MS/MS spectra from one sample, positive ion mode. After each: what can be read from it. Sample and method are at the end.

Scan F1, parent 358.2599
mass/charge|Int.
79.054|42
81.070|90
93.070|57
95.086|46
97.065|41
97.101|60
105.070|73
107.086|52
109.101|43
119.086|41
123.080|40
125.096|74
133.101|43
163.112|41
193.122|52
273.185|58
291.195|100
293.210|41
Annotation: The ion is C19H36NO5+. tR 282 s.
Peaks:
- 293.210 C18H29O3+ (loss of CH7NO2)
- 291.195 C18H27O3+ (loss of CH9NO2)
- 273.185 C18H25O2+ (loss of CH11NO3)
- 193.122 C12H17O2+
- 163.112 C11H15O+
- 125.096 C8H13O+
- 123.080 C8H11O+
- 119.086 C9H11+
- 109.101 C8H13+
- 107.086 C8H11+
- 105.070 C8H9+
- 97.101 C7H13+
- 97.065 C6H9O+
- 95.086 C7H11+
- 93.070 C7H9+
- 81.070 C6H9+
- 79.054 C6H7+

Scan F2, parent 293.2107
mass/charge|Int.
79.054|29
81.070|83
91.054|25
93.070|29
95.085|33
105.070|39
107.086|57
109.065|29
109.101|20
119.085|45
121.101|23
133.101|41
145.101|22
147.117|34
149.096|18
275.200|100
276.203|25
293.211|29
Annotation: The ion is C18H29O3+. Class: Fatty Acyls. tR 283 s.
Peaks:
- 293.211 precursor
- 275.200 C18H27O2+ (loss of H2O)
- 149.096 C10H13O+
- 147.117 C11H15+
- 145.101 C11H13+
- 119.085 C9H11+
- 109.101 C8H13+
- 109.065 C7H9O+
- 107.086 C8H11+
- 105.070 C8H9+
- 95.085 C7H11+
- 93.070 C7H9+
- 91.054 C7H7+
- 81.070 C6H9+
- 79.054 C6H7+

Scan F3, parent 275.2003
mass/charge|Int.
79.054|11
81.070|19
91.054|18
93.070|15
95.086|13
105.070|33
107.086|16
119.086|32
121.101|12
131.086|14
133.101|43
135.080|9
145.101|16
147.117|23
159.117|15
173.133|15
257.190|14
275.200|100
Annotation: The ion is C18H27O2+. Class: Fatty Acyls. tR 283 s.
Peaks:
- 275.200 precursor
- 257.190 C18H25O+ (loss of H2O)
- 173.133 C13H17+
- 159.117 C12H15+
- 147.117 C11H15+
- 145.101 C11H13+
- 135.080 C9H11O+
- 131.086 C10H11+
- 119.086 C9H11+
- 107.086 C8H11+
- 105.070 C8H9+
- 95.086 C7H11+
- 93.070 C7H9+
- 91.054 C7H7+
- 81.070 C6H9+
- 79.054 C6H7+

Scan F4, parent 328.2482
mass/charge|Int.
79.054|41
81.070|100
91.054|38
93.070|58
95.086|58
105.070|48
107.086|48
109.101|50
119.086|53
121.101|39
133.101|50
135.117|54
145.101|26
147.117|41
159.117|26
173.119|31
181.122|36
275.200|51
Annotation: The ion is C18H34NO4+. tR 284 s.
Peaks:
- 275.200 C18H27O2+ (loss of 2 H2O + NH3)
- 181.122 C11H17O2+
- 173.119 C12H15N+•
- 159.117 C12H15+
- 147.117 C11H15+
- 145.101 C11H13+
- 135.117 C10H15+
- 119.086 C9H11+
- 109.101 C8H13+
- 107.086 C8H11+
- 105.070 C8H9+
- 95.086 C7H11+
- 93.070 C7H9+
- 91.054 C7H7+
- 81.070 C6H9+
- 79.054 C6H7+

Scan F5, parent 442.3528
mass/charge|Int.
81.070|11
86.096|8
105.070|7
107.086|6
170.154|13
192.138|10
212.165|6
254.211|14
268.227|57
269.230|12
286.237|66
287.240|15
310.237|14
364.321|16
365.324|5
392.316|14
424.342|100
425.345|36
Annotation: C25H48NO5+; most likely C25H47NO5 as [M+H]+. No structure assigned. tR 286 s.
Peaks:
- 424.342 C25H46NO4+ (loss of H2O)
- 392.316 C24H42NO3+ (loss of CH6O2)
- 364.321 C23H42NO2+ (loss of C2H6O3)
- 310.237 C18H32NO3+
- 286.237 C16H32NO3+
- 268.227 C16H30NO2+
- 254.211 C15H28NO2+
- 212.165 C12H22NO2+
- 192.138 C12H18NO+
- 170.154 C10H20NO+
- 107.086 C8H11+
- 105.070 C8H9+
- 86.096 C5H12N+
- 81.070 C6H9+

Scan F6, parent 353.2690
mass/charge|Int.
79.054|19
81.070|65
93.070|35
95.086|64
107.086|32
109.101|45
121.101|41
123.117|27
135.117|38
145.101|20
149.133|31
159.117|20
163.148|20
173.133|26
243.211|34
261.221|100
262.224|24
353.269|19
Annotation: The ion is C21H37O4+. Class: Fatty Acyls. tR 287 s.
Peaks:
- 353.269 precursor
- 261.221 C18H29O+ (loss of C3H8O3)
- 243.211 C18H27+
- 173.133 C13H17+
- 163.148 C12H19+
- 159.117 C12H15+
- 149.133 C11H17+
- 145.101 C11H13+
- 135.117 C10H15+
- 123.117 C9H15+
- 109.101 C8H13+
- 107.086 C8H11+
- 95.086 C7H11+
- 93.070 C7H9+
- 81.070 C6H9+
- 79.054 C6H7+

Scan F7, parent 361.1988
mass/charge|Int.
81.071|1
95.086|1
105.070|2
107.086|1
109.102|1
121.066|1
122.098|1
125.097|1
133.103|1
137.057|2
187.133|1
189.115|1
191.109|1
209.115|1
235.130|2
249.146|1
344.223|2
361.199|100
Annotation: C19H30NaO5+; most likely C19H30O5 as [M+Na]+. No structure assigned. tR 288 s.
Ranked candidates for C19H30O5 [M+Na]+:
- idebenone, COC1=C(OC)C(=O)C(CCCCCCCCCCO)=C(C)C1=O 0.17
- none of these 0.83
Peaks:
- 361.199 precursor
- 249.146 C13H22NaO3+
- 235.130 C12H20NaO3+
- 209.115 C10H18NaO3+
- 187.133 C10H19O3+
- 137.057 C6H10NaO2+
- 109.102 C8H13+
- 107.086 C8H11+
- 105.070 C8H9+
- 95.086 C7H11+
- 81.071 C6H9+

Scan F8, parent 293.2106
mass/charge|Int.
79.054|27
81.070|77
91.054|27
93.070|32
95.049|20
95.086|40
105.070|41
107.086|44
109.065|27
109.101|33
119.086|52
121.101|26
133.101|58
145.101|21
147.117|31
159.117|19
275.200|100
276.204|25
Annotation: The ion is C18H29O3+. Class: Fatty Acyls. tR 288 s.
Peaks:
- 275.200 C18H27O2+ (loss of H2O)
- 159.117 C12H15+
- 147.117 C11H15+
- 145.101 C11H13+
- 119.086 C9H11+
- 109.101 C8H13+
- 109.065 C7H9O+
- 107.086 C8H11+
- 105.070 C8H9+
- 95.086 C7H11+
- 95.049 C6H7O+
- 93.070 C7H9+
- 91.054 C7H7+
- 81.070 C6H9+
- 79.054 C6H7+

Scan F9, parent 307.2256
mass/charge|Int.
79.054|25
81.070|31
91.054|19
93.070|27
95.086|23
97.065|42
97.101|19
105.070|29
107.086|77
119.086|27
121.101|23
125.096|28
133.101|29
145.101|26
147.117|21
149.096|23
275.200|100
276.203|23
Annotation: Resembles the [M+H-2H2O]+ spectrum of FA 18:2;O3 (m/z 293.2111); the precursor differs by +CH2. 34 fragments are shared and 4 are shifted. That gives C19H31O3+. Reads as one more CH2 (methylated form or homolog). The formula is firmer than the structure. tR 288 s.
Peaks:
- 275.200 C18H27O2+ (loss of CH4O)
- 149.096 C10H13O+
- 147.117 C11H15+
- 145.101 C11H13+
- 125.096 C8H13O+
- 119.086 C9H11+
- 107.086 C8H11+
- 105.070 C8H9+
- 97.101 C7H13+
- 97.065 C6H9O+
- 95.086 C7H11+
- 93.070 C7H9+
- 91.054 C7H7+
- 81.070 C6H9+
- 79.054 C6H7+

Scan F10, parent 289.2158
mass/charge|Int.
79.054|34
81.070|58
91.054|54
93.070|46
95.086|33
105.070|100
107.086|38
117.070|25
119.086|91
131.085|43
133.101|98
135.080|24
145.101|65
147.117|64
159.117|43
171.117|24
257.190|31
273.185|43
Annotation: Formula only (level 4): C19H28O2, [M+H]+. tR 289 s.
Peaks:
- 273.185 C18H25O2+ (loss of CH4)
- 257.190 C18H25O+ (loss of CH4O)
- 171.117 C13H15+
- 159.117 C12H15+
- 147.117 C11H15+
- 145.101 C11H13+
- 135.080 C9H11O+
- 131.085 C10H11+
- 119.086 C9H11+
- 117.070 C9H9+
- 107.086 C8H11+
- 105.070 C8H9+
- 95.086 C7H11+
- 93.070 C7H9+
- 91.054 C7H7+
- 81.070 C6H9+
- 79.054 C6H7+

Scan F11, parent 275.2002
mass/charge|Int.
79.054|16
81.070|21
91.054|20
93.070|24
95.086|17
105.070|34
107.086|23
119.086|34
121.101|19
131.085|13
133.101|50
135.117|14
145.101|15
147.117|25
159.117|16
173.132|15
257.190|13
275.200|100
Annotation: The ion is C18H27O2+. Class: Fatty Acyls. May be an in-source fragment. tR 289 s.
Peaks:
- 275.200 precursor
- 257.190 C18H25O+ (loss of H2O)
- 173.132 C13H17+
- 159.117 C12H15+
- 147.117 C11H15+
- 145.101 C11H13+
- 135.117 C10H15+
- 131.085 C10H11+
- 119.086 C9H11+
- 107.086 C8H11+
- 105.070 C8H9+
- 95.086 C7H11+
- 93.070 C7H9+
- 91.054 C7H7+
- 81.070 C6H9+
- 79.054 C6H7+

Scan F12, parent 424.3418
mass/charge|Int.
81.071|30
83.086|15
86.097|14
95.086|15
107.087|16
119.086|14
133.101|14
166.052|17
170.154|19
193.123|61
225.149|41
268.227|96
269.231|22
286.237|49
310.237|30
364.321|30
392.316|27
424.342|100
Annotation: The ion is C25H46NO4+. tR 290 s.
Peaks:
- 424.342 precursor
- 392.316 C24H42NO3+ (loss of CH4O)
- 364.321 C23H42NO2+ (loss of C2H4O2)
- 310.237 C18H32NO3+
- 286.237 C16H32NO3+
- 268.227 C16H30NO2+
- 225.149 C13H21O3+
- 193.123 C12H17O2+
- 170.154 C10H20NO+
- 119.086 C9H11+
- 95.086 C7H11+
- 83.086 C6H11+
- 81.071 C6H9+

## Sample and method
Organism or sample type: Zea mays with Bacillus subtilis
Mass spectrometer: Q-Exactive
Preparation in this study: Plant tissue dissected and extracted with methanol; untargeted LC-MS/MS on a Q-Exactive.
Material: corn plant tissue
Treatment: Bacillus subtilis inoculation
Extract: methanol
Title: Corn-Bacillus Interaction V
